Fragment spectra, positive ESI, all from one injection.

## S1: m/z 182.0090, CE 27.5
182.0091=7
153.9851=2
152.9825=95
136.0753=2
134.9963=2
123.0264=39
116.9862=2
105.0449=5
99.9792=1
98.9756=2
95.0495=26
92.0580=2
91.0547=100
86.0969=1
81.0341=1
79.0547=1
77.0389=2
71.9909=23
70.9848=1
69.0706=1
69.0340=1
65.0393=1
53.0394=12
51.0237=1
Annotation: Main product ions: 152.9825 C7H5S2+, 123.0264 C7H7S+, 91.0547 C7H7+, 71.9909 C2H2NS+, 53.0394 C4H5+. Likely formula C8H7NS2 ([M+H]+, ion C8H8NS2+). (p = 0.71).
Chance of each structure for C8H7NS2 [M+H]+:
- 0.10 benzylsulfanyl thiocyanate, N#CSSCc1ccccc1
- 0.05 8-methyl-1,4,2-benzodithiazine, Cc1cccc2c1SN=CS2
- 0.04 2-(3-isothiocyanatoprop-1-enyl)thiophene, S=C=NCC=Cc1cccs1
- 0.81 something else

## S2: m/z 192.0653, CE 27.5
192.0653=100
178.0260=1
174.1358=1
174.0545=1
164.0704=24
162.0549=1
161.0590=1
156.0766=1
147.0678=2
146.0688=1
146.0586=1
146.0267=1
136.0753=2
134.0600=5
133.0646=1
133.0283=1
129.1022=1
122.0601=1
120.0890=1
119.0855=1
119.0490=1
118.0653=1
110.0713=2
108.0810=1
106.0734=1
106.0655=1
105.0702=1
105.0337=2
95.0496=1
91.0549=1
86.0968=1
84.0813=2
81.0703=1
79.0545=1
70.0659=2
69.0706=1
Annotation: Fragments: 164.0704 C9H10NO2+, 134.0600 C8H8NO+. The ion is C10H10NO3+. (p = 0.99).

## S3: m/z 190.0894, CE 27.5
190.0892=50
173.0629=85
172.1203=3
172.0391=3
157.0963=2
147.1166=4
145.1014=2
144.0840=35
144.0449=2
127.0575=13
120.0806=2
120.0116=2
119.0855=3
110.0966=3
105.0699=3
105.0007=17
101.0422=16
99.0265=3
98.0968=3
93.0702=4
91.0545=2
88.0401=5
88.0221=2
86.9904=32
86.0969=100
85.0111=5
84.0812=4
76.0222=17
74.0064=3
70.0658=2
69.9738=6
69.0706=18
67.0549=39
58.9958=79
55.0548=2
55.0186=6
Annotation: Peaks explained: 173.0629 C8H13O2S+, 144.0840 C7H14NS+, 86.9904 C3H3OS+, 86.0969 C5H12N+, 67.0549 C5H7+, 58.9958 C2H3S+. Likely formula C8H15NO2S ([M+H]+, ion C8H16NO2S+). Class: Carboxylic acids and derivatives. (p = 0.99).
Chance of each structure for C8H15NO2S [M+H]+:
- 0.35 2-(2-methylpropyl)-1,3-thiazolidine-4-carboxylic acid, CC(C)CC1NC(C(=O)O)CS1
- 0.17 2-butyl-1,3-thiazolidine-4-carboxylic acid, CCCCC1NC(C(=O)O)CS1
- 0.03 2-butan-2-yl-1,3-thiazolidine-4-carboxylic acid, CCC(C)C1NC(C(=O)O)CS1
- 0.45 something else

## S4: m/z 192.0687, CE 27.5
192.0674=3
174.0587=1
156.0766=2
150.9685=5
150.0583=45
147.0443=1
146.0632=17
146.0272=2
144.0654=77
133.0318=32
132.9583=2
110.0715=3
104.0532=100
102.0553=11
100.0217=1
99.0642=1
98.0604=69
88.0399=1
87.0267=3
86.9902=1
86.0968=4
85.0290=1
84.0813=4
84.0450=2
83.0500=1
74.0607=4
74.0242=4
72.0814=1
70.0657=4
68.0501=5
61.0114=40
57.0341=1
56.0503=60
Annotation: C7H13NO3S, seen as [M+H]+. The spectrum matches N-acetyl-dl-methionine, C(CC(N=C(C)O)C(=O)O)SC (MSI level 2). The isomer CCCC(=O)NC(CS)C(=O)O fits about as well. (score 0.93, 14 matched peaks).

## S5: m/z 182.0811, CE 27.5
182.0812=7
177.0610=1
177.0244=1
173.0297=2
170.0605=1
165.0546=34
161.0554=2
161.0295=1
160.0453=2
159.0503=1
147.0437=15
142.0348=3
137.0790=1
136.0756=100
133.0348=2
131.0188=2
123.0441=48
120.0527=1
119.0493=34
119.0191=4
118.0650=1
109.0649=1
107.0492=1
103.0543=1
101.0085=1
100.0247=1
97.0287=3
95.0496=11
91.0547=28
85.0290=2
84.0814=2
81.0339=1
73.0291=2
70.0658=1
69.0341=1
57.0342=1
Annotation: The precursor loses CH2O2 (formic acid (or H2O + CO)) to 136.0756. Diagnostic: 136.0756 tyrosine immonium. Level 2: Tyrosine | C9H11NO3 | [M+H]+ | NC(Cc1ccc(O)cc1)C(=O)O. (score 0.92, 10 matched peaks).

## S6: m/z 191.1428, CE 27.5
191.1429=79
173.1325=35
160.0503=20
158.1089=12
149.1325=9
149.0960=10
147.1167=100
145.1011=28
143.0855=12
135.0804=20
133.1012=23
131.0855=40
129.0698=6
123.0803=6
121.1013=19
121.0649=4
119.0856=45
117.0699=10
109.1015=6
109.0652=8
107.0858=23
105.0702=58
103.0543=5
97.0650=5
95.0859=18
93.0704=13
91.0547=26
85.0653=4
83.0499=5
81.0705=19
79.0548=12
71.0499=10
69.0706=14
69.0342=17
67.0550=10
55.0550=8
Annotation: The ion is C13H19O+. (p = 1.00).

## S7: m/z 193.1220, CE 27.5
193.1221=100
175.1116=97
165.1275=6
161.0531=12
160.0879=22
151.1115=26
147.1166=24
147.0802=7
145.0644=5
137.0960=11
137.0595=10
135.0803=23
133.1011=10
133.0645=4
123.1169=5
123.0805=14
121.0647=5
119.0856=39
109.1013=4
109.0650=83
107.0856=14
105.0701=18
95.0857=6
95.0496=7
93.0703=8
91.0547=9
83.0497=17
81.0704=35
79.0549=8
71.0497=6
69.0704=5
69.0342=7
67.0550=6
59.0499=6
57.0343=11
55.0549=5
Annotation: Fragments: 175.1116 C12H15O+, 109.0650 C7H9O+. The ion is C12H17O2+. (p = 1.00).

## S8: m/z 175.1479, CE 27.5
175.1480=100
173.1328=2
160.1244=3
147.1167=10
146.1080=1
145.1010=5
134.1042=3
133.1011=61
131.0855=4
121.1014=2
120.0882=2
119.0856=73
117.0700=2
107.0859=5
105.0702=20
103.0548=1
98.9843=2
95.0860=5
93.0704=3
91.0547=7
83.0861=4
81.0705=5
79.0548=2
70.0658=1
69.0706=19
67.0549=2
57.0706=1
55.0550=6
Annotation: Fragments: 133.1011 C10H13+, 119.0856 C9H11+, 105.0702 C8H9+. The ion is C13H19+. (p = 1.00).
Chance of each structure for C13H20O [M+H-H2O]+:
- 0.12 2,5,5-trimethyl-1,3,6,7-tetrahydronaphthalen-2-ol, CC1(O)CC=C2C(=CCCC2(C)C)C1
- 0.03 CC1=CC2=CC(O)CC(C)(C)C2CC1 (in silico)
- 0.85 something else

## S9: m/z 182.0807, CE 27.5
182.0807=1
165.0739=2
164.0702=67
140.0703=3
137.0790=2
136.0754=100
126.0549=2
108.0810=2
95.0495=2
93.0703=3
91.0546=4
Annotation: Main product ions: 164.0702 C9H10NO2+, 136.0754 C8H10NO+. Likely formula C9H11NO3 ([M+H]+, ion C9H12NO3+). (p = 0.86).
Chance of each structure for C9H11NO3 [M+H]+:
- 0.13 Tyrosine, NC(Cc1ccc(O)cc1)C(=O)O
- 0.87 something else

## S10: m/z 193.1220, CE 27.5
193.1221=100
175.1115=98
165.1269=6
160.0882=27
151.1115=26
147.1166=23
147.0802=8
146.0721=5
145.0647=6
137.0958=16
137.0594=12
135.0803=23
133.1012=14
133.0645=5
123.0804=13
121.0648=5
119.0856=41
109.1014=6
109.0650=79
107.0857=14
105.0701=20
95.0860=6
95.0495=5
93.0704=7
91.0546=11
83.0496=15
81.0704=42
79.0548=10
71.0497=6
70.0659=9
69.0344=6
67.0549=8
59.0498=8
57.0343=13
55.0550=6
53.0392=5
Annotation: Fragments: 175.1115 C12H15O+, 151.1115 C10H15O+, 135.0803 C9H11O+, 119.0856 C9H11+, 109.0650 C7H9O+, 81.0704 C6H9+. The ion is C12H17O2+. (p = 1.00).
Chance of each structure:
- 0.07 Jasmonic acid, CCC=CCC1C(=O)CCC1CC(=O)O as [M+H-H2O]+
- 0.04 CC(O)C=CC1(O)C=CC(=O)CC1(C)C as [M+H-H2O]+
- 0.03 4a,5-dimethyl-4,5,6,7-tetrahydronaphthalene-1,3-dione, CC1CCC=C2C(=O)CC(=O)CC21C as [M+H]+
- 0.86 something else

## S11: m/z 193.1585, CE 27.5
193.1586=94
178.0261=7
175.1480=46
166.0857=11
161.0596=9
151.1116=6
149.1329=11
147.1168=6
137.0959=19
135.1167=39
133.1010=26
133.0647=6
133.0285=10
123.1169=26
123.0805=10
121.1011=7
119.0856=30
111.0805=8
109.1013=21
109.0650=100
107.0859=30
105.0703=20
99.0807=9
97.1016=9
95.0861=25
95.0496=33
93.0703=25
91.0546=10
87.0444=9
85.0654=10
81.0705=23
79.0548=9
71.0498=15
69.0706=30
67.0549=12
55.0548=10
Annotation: Assigned ions: 175.1480 C13H19+, 109.0650 C7H9O+. The ion is C13H21O+. (p = 1.00).
Chance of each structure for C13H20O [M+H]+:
- 0.39 Ionone, CC(=O)C=CC1C(C)=CCCC1(C)C
- 0.10 pseudoionone, CC(=O)C=CC=C(C)CCC=C(C)C
- 0.04 7-methyl-4-propan-2-yl-1,3,3a,4,5,7a-hexahydroinden-2-one, CC1=CCC(C(C)C)C2CC(=O)CC12
- 0.47 something else

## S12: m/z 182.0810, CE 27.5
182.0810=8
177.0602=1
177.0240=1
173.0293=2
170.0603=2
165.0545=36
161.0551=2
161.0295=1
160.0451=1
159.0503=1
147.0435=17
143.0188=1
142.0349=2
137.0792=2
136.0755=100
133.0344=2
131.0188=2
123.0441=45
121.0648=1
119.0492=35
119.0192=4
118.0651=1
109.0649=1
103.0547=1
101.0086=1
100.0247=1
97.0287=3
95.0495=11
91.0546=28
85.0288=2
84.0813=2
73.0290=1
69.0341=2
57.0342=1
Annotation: Fragments: 165.0545 C9H9O3+, 136.0755 C8H10NO+, 123.0441 C7H7O2+. The ion is C9H12NO3+. (p = 1.00).

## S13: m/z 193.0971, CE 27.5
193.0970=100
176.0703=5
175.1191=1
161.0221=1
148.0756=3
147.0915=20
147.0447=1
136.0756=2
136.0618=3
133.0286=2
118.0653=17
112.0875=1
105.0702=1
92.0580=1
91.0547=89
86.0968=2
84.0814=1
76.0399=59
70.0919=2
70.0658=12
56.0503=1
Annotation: Fragment formulas: 91.0547 C7H7+, 76.0399 C2H6NO2+. Likely formula C10H12N2O2 ([M+H]+, ion C10H13N2O2+). (p = 0.94).
Chance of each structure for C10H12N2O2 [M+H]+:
- 0.41 2-[(1-amino-2-phenylethylidene)amino]acetic acid, NC(Cc1ccccc1)=NCC(=O)O
- 0.59 something else

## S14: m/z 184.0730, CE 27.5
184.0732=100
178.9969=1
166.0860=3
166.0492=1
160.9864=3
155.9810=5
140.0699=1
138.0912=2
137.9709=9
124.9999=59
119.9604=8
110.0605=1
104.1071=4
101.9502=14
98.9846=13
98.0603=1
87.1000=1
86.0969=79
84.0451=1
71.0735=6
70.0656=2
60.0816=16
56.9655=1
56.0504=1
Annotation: Assigned ions: 124.9999 C2H6O4P+, 86.0969 C5H12N+, 60.0816 C3H10N+. Level 2: Phosphocholine | C5H15NO4P | [M]+ | C[N+](C)(C)CCOP(=O)(O)O. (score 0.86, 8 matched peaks).

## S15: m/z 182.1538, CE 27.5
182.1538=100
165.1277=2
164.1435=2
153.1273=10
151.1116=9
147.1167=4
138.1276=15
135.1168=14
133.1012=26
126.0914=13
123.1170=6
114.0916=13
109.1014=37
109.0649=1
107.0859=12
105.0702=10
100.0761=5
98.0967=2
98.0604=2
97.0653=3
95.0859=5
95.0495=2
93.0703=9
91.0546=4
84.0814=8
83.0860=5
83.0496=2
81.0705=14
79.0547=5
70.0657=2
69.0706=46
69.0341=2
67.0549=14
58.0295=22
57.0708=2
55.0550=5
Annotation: Assigned ions: 133.1012 C10H13+, 109.1014 C8H13+, 69.0706 C5H9+. The ion is C11H20NO+. (p = 0.99).

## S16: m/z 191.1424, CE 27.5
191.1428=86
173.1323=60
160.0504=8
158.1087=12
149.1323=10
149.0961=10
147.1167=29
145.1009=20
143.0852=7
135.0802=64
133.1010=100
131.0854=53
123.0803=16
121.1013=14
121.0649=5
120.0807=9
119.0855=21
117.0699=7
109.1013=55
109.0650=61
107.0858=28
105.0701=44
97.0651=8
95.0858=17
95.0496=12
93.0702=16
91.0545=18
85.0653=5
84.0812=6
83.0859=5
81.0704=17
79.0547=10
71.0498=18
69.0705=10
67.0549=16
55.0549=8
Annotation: Main product ions: 135.0802 C9H11O+, 133.1010 C10H13+. The ion is C13H19O+. (p = 1.00).
Chance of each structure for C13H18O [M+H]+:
- 0.23 4-(2,6,6-trimethylcyclohex-2-en-1-ylidene)but-3-en-2-one, CC(=O)C=C=C1C(C)=CCCC1(C)C
- 0.08 4-(6,6-dimethyl-2-bicyclo[3.1.1]hept-2-enyl)but-3-en-2-one, CC(=O)C=CC1=CCC2CC1C2(C)C
- 0.69 something else

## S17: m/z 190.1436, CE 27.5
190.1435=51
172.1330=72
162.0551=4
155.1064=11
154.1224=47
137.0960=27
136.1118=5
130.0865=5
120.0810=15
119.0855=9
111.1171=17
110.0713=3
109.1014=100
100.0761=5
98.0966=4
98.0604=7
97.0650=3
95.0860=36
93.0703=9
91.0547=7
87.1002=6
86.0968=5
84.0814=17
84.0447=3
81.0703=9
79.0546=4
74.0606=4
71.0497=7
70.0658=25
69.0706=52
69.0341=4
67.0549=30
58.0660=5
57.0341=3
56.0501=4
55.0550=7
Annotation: Main product ions: 172.1330 C9H18NO2+, 154.1224 C9H16NO+, 109.1014 C8H13+, 95.0860 C7H11+, 69.0706 C5H9+, 67.0549 C5H7+. Likely formula C9H19NO3 ([M+H]+, ion C9H20NO3+). (p = 0.97).

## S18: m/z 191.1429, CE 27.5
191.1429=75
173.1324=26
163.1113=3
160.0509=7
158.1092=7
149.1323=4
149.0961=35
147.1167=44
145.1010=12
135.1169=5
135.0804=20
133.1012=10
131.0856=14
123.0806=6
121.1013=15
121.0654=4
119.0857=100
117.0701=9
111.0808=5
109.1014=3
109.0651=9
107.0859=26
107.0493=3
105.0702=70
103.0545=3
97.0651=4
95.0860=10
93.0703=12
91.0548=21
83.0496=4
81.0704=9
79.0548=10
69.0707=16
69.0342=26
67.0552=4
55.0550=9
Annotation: Assigned ions: 119.0857 C9H11+, 105.0702 C8H9+. Level 3: related to the [M+H-2H2O]+ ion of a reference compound, CC(C)(O)C1CC=C(CCO)C(O)C1, with +C2H2 (+26.0157 Da). 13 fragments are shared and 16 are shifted. That gives C13H19O+. Likely change: C2H2 more (two carbons and a double bond). The formula is firmer than the structure. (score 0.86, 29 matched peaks).

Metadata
Study organism: Carica papaya
Instrument: Q Exactive
Project: Reference metabolome of Carica papaya, several tissues, redundant spectra removed
